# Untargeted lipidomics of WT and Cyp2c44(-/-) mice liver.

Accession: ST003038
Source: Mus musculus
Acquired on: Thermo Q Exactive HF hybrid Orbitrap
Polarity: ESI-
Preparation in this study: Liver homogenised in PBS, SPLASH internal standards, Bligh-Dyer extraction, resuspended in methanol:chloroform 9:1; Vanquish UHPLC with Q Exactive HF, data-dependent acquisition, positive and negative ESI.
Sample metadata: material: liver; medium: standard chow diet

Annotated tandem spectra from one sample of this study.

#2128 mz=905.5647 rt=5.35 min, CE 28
196.0383 (11, C5H11NO5P-), 255.2333 (100, C16H31O2-), 256.2361 (6), 452.2789 (71, C21H43NO7P-), 453.2824 (6)
Assignment: Composition C42H87N2O14P2-; not identified further. Likely class: Glycerophospholipids.

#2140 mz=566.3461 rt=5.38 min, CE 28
78.9588 (3), 224.0696 (9, C7H15NO5P-), 281.2491 (100, C18H33O2-), 282.2528 (6), 506.3258 (60, C25H49NO7P-), 507.3303 (5), 566.3458 (7, C27H53NO9P- precursor)
Assignment: Lipid: LPC 18:1 (C26H52NO7P, [M+HCOO]-). The chain is known only by its carbons and double bonds.

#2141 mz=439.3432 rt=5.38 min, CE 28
56.0571 (3), 57.0349 (8, C3H5O-), 59.0141 (49, C2H3O2-), 87.0090 (14, C3H3O3-), 116.0254 (3), 300.9608 (18), 353.3076 (5, C22H41O3-), 377.3445 (13, C25H45O2-), 379.3242 (6), 381.2993 (5), 393.3382 (10, C25H45O3-), 395.3531 (4, C25H47O3-), 403.3231 (9, C26H43O3-), 421.3316 (15, C26H45O4-), 439.3418 (100, C26H47O5- precursor)
Assignment: Composition C26H47O5-; not identified further.

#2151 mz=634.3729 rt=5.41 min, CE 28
61.9881 (3), 68.9948 (7), 112.9860 (51), 255.2326 (4, C16H31O2-), 281.2486 (4), 300.9538 (5), 349.2755 (100, C22H37O3-), 350.2787 (10), 574.3527 (37, C29H53NO8P-), 575.3539 (4), 634.3685 (10, C31H57NO10P- precursor)
Assignment: Ion C31H57NO10P-, likely [M+HCOO]- of C30H56NO8P; structure open. Likely class: Glycerophospholipids.
Candidates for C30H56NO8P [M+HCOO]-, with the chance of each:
  11% CCCCCc1oc(CCCCCCCCCCC(=O)OCC(O)COP(=O)([O-])OCC[N+](C)(C)C)c(C)c1C (in silico)
  3% CCCCCc1oc(CCCCCCCCCCC(=O)OC(CO)COP(=O)([O-])OCC[N+](C)(C)C)c(C)c1C (in silico)
  86% other

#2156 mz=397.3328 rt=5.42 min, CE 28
57.0349 (2, C3H5O-), 300.9656 (1), 351.3277 (33, C23H43O2-), 352.3315 (3), 379.3228 (2, C24H43O3-), 397.3331 (100, C24H45O4- precursor)
Assignment: Composition C24H45O4-; not identified further.

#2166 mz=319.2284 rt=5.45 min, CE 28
57.0347 (1, C3H5O-), 59.0140 (1, C2H3O2-), 69.0338 (1, C4H5O-), 71.0131 (1, C3H3O2-), 72.9923 (3, C2HO3-), 99.0455 (1, C5H7O2-), 111.0737 (1), 163.1497 (5, C12H19-), 177.1653 (3, C13H21-), 217.1961 (6, C16H25-), 273.1340 (1), 273.2224 (5, C19H29O-), 300.9740 (2), 301.2159 (2), 319.2286 (100, C20H31O3- precursor)
Assignment: Composition C20H31O3-; not identified further.

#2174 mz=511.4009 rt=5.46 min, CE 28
57.0348 (31, C3H5O-), 59.0140 (13, C2H3O2-), 68.9950 (5), 95.0508 (5, C6H7O-), 97.0662 (9, C6H9O-), 112.9863 (9), 113.0613 (22, C6H9O2-), 287.2866 (9), 300.9525 (6), 339.2911 (77, C21H39O3-), 340.2945 (5), 353.3060 (6, C22H41O3-), 367.3233 (6, C23H43O3-), 379.3233 (17, C24H43O3-), 395.3170 (28, C24H43O4-), 411.3489 (5, C25H47O4-), 493.3900 (7, C30H53O5-), 511.4022 (100, C30H55O6- precursor)
Assignment: Ion C30H55O6-, likely [M-H]- of C30H56O6; structure open.

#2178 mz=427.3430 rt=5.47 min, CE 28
57.0347 (16, C3H5O-), 59.0140 (12, C2H3O2-), 68.9946 (3), 73.0288 (7, C3H5O2-), 112.9860 (8), 159.9821 (3), 297.2449 (8, C18H33O3-), 323.2982 (3), 339.2452 (5), 339.2907 (75, C21H39O3-), 340.2963 (7), 353.3050 (7), 365.3412 (9), 379.3194 (3), 381.3376 (10, C24H45O3-), 397.3318 (3, C24H45O4-), 409.3320 (12, C25H45O4-), 427.3461 (100, C25H47O5- precursor)
Assignment: Composition C25H47O5-; not identified further. Likely class: Fatty Acyls.

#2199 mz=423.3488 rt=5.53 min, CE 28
57.0348 (5, C3H5O-), 59.0140 (1, C2H3O2-), 61.9880 (1), 71.0493 (1), 83.0498 (2, C5H7O-), 143.0843 (1), 156.0062 (1), 212.9954 (4), 230.0668 (1), 242.2875 (1), 300.9520 (2), 361.3479 (1, C25H45O-), 363.3283 (1, C24H43O2-), 379.3602 (18, C25H47O2-), 380.3595 (1), 405.3371 (3, C26H45O3-), 410.3285 (1), 423.3490 (100, C26H47O4- precursor)
Assignment: Ion C26H47O4-, likely [M-H]- of C26H48O4; structure open.

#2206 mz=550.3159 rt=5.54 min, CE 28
59.0141 (23, C2H3O2-), 61.9883 (5), 78.9588 (5, O3P-), 89.0246 (12, C3H5O3-), 112.9861 (5), 115.0404 (100, C5H7O3-), 140.0124 (4), 196.0381 (6, C5H11NO5P-), 213.2027 (8), 255.2333 (43, C16H31O2-), 281.2487 (6, C18H33O2-), 300.9754 (4), 452.2786 (8, C21H43NO7P-), 550.3174 (50, C26H49NO9P- precursor)
Assignment: Composition C26H49NO9P-; not identified further. Likely class: Glycerophospholipids.

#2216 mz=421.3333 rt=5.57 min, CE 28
57.0348 (61, C3H5O-), 61.9883 (2), 73.9164 (2), 83.0502 (4, C5H7O-), 113.0610 (2), 176.9193 (3), 300.9693 (18), 307.3004 (11, C21H39O-), 319.3016 (9, C22H39O-), 335.3313 (10, C23H43O-), 377.3435 (30, C25H45O2-), 421.3325 (100, C26H45O4- precursor)
Assignment: Ion C26H45O4-, likely [M-H]- of C26H46O4; structure open.

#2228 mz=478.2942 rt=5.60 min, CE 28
78.9588 (4), 140.0121 (3), 196.0380 (10, C5H11NO5P-), 281.2491 (100, C18H33O2-), 282.2524 (7), 478.2943 (45, C23H45NO7P- precursor)
Assignment: Lipid: LPE 18:1 (C23H46NO7P, [M-H]-).

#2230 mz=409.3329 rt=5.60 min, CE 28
300.9524 (1), 347.3334 (4, C24H43O-), 365.3435 (21, C24H45O2-), 366.3470 (2), 391.3229 (16, C25H43O3-), 392.3264 (1), 409.3333 (100, C25H45O4- precursor)
Assignment: Ion C25H45O4-, likely [M-H]- of C25H46O4; structure open.

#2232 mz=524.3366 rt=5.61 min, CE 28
61.9881 (5), 78.9587 (25, O3P-), 112.9859 (4), 152.9960 (39, C3H6O5P-), 168.0432 (3), 224.0696 (26, C7H15NO5P-), 239.2376 (4, C16H31O-), 253.2541 (7, C17H33O-), 299.2597 (36, C18H35O3-), 437.2693 (6, C21H42O7P-), 464.3152 (100, C23H47NO6P-), 465.3162 (6), 524.3403 (14, C25H51NO8P- precursor)
Assignment: Composition C25H51NO8P-; not identified further. Likely class: Glycerophospholipids.

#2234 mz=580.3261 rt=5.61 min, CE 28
57.0348 (5, C3H5O-), 61.9882 (15), 78.9588 (12, O3P-), 83.0500 (32, C5H7O-), 99.0460 (4, C5H7O2-), 101.0247 (100, C4H5O3-), 112.9857 (6), 127.0405 (9, C6H7O3-), 140.0117 (12, C2H7NO4P-), 196.0381 (14, C5H11NO5P-), 255.2331 (53, C16H31O2-), 281.2488 (71, C18H33O2-), 295.2649 (5, C19H35O2-), 411.3467 (4), 452.2797 (14, C21H43NO7P-), 478.2950 (16, C23H45NO7P-), 562.3140 (7, C27H49NO9P-), 580.3248 (62, C27H51NO10P- precursor)
Assignment: Composition C27H51NO10P-; not identified further.

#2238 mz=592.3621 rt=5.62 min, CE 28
78.9587 (4), 224.0698 (10, C7H15NO5P-), 307.2651 (100, C20H35O2-), 308.2683 (7), 532.3416 (54, C27H51NO7P-), 533.3477 (5), 592.3619 (6, C29H55NO9P- precursor)
Assignment: LPC 20:2, C28H54NO7P, [M+HCOO]-; lysophosphatidylcholine by its class-specific fragments.

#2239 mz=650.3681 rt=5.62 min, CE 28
61.9882 (14), 78.9586 (6, O3P-), 83.0501 (12, C5H7O-), 95.0505 (28, C6H7O-), 97.0296 (9, C5H5O2-), 101.0246 (12, C4H5O3-), 112.9857 (8), 127.0402 (6, C6H7O3-), 139.0404 (23, C7H7O3-), 140.0118 (7, C2H7NO4P-), 157.0506 (7, C7H9O4-), 196.0381 (14, C5H11NO5P-), 255.2330 (19, C16H31O2-), 281.2491 (100, C18H33O2-), 282.2526 (7), 478.2945 (17, C23H45NO7P-), 590.3458 (14, C29H53NO9P-), 650.3666 (70, C31H57NO11P- precursor)
Assignment: Composition C31H57NO11P-; not identified further. Likely class: Glycerophospholipids.

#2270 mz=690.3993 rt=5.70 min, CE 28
61.9881 (14), 69.0337 (6), 78.9586 (4), 112.9861 (18), 123.0820 (93, C8H11O-), 152.9961 (7, C3H6O5P-), 167.0714 (5, C9H11O3-), 168.0430 (4, C4H11NO4P-), 224.0695 (10, C7H15NO5P-), 255.2332 (100, C16H31O2-), 256.2355 (5), 281.2488 (6, C18H33O2-), 300.9545 (5), 480.3095 (37, C23H47NO7P-), 630.3782 (82, C32H57NO9P-), 631.3848 (10), 644.3904 (5), 690.3919 (13, C34H61NO11P- precursor)
Assignment: Composition C34H61NO11P-; not identified further.

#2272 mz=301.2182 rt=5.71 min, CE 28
57.0348 (1), 59.0141 (12, C2H3O2-), 83.0501 (1, C5H7O-), 87.0089 (3), 121.1022 (1), 203.1808 (5, C15H23-), 223.1709 (1, C14H23O2-), 229.1965 (1), 255.2340 (1), 257.2278 (22, C19H29-), 258.2309 (1), 283.2051 (1), 301.2183 (100, C20H29O2- precursor)
Assignment: Lipid FA 20:5 (C20H30O2, [M-H]-); chains and positions are not fixed.

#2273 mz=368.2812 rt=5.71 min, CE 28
59.0141 (3, C2H3O2-), 60.9934 (2, CHO3-), 74.0241 (51, C2H4NO2-), 97.0660 (2, C6H9O-), 104.0357 (12, C3H6NO3-), 213.1623 (3), 213.1864 (2, C13H25O2-), 263.2390 (6, C18H31O-), 292.2664 (3), 294.2806 (5, C19H36NO-), 300.9598 (3), 301.2196 (3), 306.2813 (24, C20H36NO-), 320.2599 (22, C20H34NO2-), 324.3002 (3), 338.2711 (33, C20H36NO3-), 351.2919 (9), 368.2819 (100, C21H38NO4- precursor)
Assignment: Ion C21H38NO4-, likely [M-H]- of C21H39NO4; structure open. Likely class: Carboxylic acids and derivatives.

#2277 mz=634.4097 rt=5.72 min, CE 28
57.0348 (3), 61.9881 (8), 78.9587 (4), 95.0504 (4), 112.9860 (4), 140.0124 (4), 196.0382 (3), 201.1500 (100, C11H21O3-), 202.1534 (4), 213.9939 (4), 253.2177 (39, C16H29O2-), 255.2334 (6, C16H31O2-), 634.4098 (52, C32H61NO9P- precursor)
Assignment: Ion C32H61NO9P-, likely [M-H]- of C32H62NO9P; structure open. Likely class: Glycerophospholipids.

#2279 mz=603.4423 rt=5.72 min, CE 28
59.0141 (4), 257.2279 (11, C19H29-), 277.1229 (5, C19H17O2-), 301.2181 (100, C20H29O2-), 302.2214 (6)
Assignment: Composition C40H59O4-; not identified further. Likely class: Fatty Acyls.

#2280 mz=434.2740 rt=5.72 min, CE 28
61.9881 (2), 98.0616 (3), 148.0441 (58, C5H10NO2S-), 259.2422 (2), 285.2235 (2, C20H29O-), 328.2658 (5, C22H34NO-), 386.2714 (10, C24H36NO3-), 434.2739 (100, C25H40NO3S- precursor)
Assignment: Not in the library, but it fragments like Met-CDCA (CSCCC(NC(=O)CCC(C)C1CCC2C3C(O)CC4CC(O)CCC4(C)C3CCC12C)C(=O)O) offset by -88.0524 = -C4H8O2. Likely C25H41NO3S, observed as [M-H]-. The scaffold is a hypothesis.

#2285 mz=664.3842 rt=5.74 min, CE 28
59.0142 (8, C2H3O2-), 78.9584 (7, O3P-), 81.0341 (6, C5H5O-), 99.0453 (8, C5H7O2-), 115.0404 (9, C5H7O3-), 125.0974 (29, C8H13O-), 133.0662 (8, C9H9O-), 135.0819 (71, C9H11O-), 141.0562 (9, C7H9O3-), 179.0719 (14, C10H11O3-), 196.0389 (8, C5H11NO5P-), 201.1139 (17, C10H17O4-), 255.2334 (100, C16H31O2-), 281.2487 (11, C18H33O2-), 452.2811 (7), 604.3635 (11, C30H55NO9P-), 632.3527 (8), 664.3835 (77, C32H59NO11P- precursor)
Assignment: Composition C32H59NO11P-; not identified further.

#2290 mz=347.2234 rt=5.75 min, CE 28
57.0348 (4), 59.0141 (9, C2H3O2-), 87.0088 (5, C3H3O3-), 99.0452 (3), 257.2280 (15, C19H29-), 301.2181 (100, C20H29O2-), 302.2222 (8)
Assignment: Composition C21H31O4-; not identified further. Likely class: Fatty Acyls.

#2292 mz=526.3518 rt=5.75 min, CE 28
78.9587 (15, O3P-), 168.0433 (9, C4H11NO4P-), 377.2470 (9, C19H38O5P-), 466.3307 (100, C23H49NO6P-), 467.3335 (8), 526.3517 (6, C25H53NO8P- precursor)
Assignment: Composition C25H53NO8P-; not identified further. Likely class: Glycerophospholipids.

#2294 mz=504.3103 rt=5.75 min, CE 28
78.9587 (5, O3P-), 140.0121 (3), 196.0382 (11, C5H11NO5P-), 307.2651 (100, C20H35O2-), 308.2685 (7), 504.3105 (45, C25H47NO7P- precursor)
Assignment: [M-H]- of LPE 20:2, C25H48NO7P (rule-based lipid annotation).

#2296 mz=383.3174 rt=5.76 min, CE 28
57.0350 (1), 59.0140 (2, C2H3O2-), 87.0089 (2, C3H3O3-), 97.0663 (1), 213.9129 (1), 321.2799 (1, C21H37O2-), 321.3170 (20, C22H41O-), 322.3208 (1), 339.2910 (2, C21H39O3-), 365.3072 (30, C23H41O3-), 366.3096 (3), 383.3187 (100, C23H43O4- precursor)
Assignment: Ion C23H43O4-, likely [M-H]- of C23H44O4; structure open. Likely class: Fatty Acyls.

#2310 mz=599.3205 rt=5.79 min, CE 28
78.9587 (11, O3P-), 96.9698 (3), 152.9962 (45, C3H6O5P-), 241.0122 (36, C6H10O8P-), 283.2648 (74, C18H35O2-), 284.2685 (4), 315.0498 (16, C9H16O10P-), 419.2577 (4, C21H40O6P-), 599.3209 (100, C27H52O12P- precursor)
Assignment: Lipid: LPI 18:0 (C27H53O12P, [M-H]-).
